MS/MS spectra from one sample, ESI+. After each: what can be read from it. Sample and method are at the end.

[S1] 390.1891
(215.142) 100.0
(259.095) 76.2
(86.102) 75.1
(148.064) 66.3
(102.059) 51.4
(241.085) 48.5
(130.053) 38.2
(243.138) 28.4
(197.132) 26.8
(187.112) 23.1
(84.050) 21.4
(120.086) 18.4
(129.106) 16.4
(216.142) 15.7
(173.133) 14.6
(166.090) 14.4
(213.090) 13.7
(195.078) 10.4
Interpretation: Ion C16H28N3O8+, likely [M+H]+ of C16H27N3O8; structure open. Likely class: Polypeptides. Elutes at 62 s.
Candidates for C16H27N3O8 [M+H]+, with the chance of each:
  Ile-Glu-Glu, CCC(C)C(N)C(=O)NC(CCC(=O)O)C(=O)NC(CCC(=O)O)C(=O)O (0.08)
  Leu-Glu-Glu, CC(C)CC(N)C(=O)NC(CCC(=O)O)C(=O)NC(CCC(=O)O)C(=O)O (0.08)
  not listed (0.84)
Peaks:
  m/z 173.133 C13H17+
  m/z 187.112 C13H15O+
  m/z 197.132 C15H17+
  m/z 215.142 C15H19O+
  m/z 241.085 C15H13O3+

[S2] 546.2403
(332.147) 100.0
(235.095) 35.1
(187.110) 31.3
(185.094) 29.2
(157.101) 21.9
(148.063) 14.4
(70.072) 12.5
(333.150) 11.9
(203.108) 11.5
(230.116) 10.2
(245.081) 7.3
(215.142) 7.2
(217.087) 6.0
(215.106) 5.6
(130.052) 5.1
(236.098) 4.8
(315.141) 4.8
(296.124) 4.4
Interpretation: Ion C22H36N5O11+, likely [M+H]+ of C22H35N5O11; structure open. Likely class: Polypeptides. Elutes at 69 s.
Candidates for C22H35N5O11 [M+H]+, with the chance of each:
  CC(C)C(NC(=O)C(N)CC(=O)O)C(=O)N1CCCC1C(=O)NC(CO)C(=O)NC(CCC(=O)O)C(=O)O (in silico) (0.22)
  not listed (0.78)
Peaks:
  m/z 157.101 C12H13+
  m/z 203.108 C13H15O2+
  m/z 215.106 C14H15O2+
  m/z 217.087 C13H13O3+
  m/z 296.124 C13H18N3O5+
  m/z 315.141 C10H23N2O9+

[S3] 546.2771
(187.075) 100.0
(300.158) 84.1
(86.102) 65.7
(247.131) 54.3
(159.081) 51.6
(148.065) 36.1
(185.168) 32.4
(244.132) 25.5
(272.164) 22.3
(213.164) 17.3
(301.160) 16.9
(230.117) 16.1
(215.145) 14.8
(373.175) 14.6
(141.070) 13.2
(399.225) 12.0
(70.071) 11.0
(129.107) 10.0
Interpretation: Ion C23H40N5O10+, likely [M+H]+ of C23H39N5O10; structure open. Elutes at 169 s.
Peaks:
  m/z 141.070 C11H9+
  m/z 159.081 C11H11O+
  m/z 187.075 C12H11O2+
  m/z 213.164 C16H21+
  m/z 215.145 C15H19O+
  m/z 230.117 C14H16NO2+
  m/z 244.132 C15H18NO2+
  m/z 272.164 C17H22NO2+

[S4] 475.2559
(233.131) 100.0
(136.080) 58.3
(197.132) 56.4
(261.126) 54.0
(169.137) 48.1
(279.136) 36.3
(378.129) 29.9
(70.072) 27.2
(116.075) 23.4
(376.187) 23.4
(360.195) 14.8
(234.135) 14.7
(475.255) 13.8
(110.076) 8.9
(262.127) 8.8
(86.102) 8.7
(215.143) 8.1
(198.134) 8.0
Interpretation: Ion C24H35N4O6+, likely [M+H]+ of C24H34N4O6; structure open. Likely class: Polypeptides. Elutes at 181 s.
Candidates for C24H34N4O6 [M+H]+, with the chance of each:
  CC(C)C(N)C(=O)N1CCCC1C(=O)NC(Cc1ccc(O)cc1)C(=O)N1CCCC1C(=O)O (in silico) (0.23)
  not listed (0.77)
Peaks:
  m/z 197.132 C15H17+
  m/z 215.143 C15H19O+
  m/z 233.131 C18H17+
  m/z 376.187 C19H26N3O5+ (C5H9NO lost)
  m/z 475.255 C24H35N4O6+ precursor

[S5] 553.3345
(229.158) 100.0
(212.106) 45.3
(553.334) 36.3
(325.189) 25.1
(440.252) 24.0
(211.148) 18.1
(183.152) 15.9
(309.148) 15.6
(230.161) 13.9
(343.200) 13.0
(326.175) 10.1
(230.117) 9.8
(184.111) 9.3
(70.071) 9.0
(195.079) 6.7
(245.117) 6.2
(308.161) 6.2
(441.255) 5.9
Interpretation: Ion C26H45N6O7+, likely [M+H]+ of C26H44N6O7; structure open. Elutes at 192 s.
Peaks:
  m/z 184.111 C13H14N+
  m/z 211.148 C16H19+
  m/z 212.106 C14H14NO+
  m/z 229.158 C16H21O+
  m/z 308.161 C15H22N3O4+
  m/z 325.189 C15H25N4O4+
  m/z 553.334 C26H45N6O7+ precursor

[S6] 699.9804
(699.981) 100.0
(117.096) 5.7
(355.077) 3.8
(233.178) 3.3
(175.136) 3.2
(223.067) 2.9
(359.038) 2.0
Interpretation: C18H21BrFKN5O16+ fits the precursor and fragments; [M+K]+ of C18H21BrFN5O16. Structure not assigned. Elutes at 442 s.
Peaks:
  m/z 175.136 C7H16FN4+
  m/z 699.981 C18H21BrFKN5O16+ precursor

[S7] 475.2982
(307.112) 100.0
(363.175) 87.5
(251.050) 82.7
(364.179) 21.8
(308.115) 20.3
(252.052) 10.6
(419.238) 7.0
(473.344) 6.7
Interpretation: Ion C28H44O4P+, likely [M+H]+ of C28H43O4P; structure open. Likely class: Organic phosphoric acids and derivatives. Elutes at 464 s.
Candidates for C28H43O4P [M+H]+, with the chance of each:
  bis(2,4-ditert-butylphenyl) hydrogen phosphate, CC(C)(C)c1ccc(OP(=O)(O)Oc2ccc(C(C)(C)C)cc2C(C)(C)C)c(C(C)(C)C)c1 (0.30)
  bis(2,6-ditert-butylphenyl) hydrogen phosphate, CC(C)(C)c1cccc(C(C)(C)C)c1OP(=O)(O)Oc1c(C(C)(C)C)cccc1C(C)(C)C (0.07)
  CC(C)(C)CC(C)(C)c1ccc(OP(=O)(O)Oc2ccc(C(C)(C)CC(C)(C)C)cc2)cc1 (0.04)
  bis(3,5-ditert-butylphenyl) hydrogen phosphate, CC(C)(C)c1cc(OP(=O)(O)Oc2cc(C(C)(C)C)cc(C(C)(C)C)c2)cc(C(C)(C)C)c1 (0.03)
  not listed (0.56)
Peaks:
  m/z 307.112 C16H20O4P+
  m/z 363.175 C20H28O4P+
  m/z 419.238 C24H36O4P+ (C4H8 lost)

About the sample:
Organism or sample type: Staphylococcus aureus
Mass spectrometer: maXis
Preparation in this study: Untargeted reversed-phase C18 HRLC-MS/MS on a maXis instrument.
Sample metadata: medium: CA-MHB; method: RP-C18 untargeted HRLC-MS/MS, maXis
Project: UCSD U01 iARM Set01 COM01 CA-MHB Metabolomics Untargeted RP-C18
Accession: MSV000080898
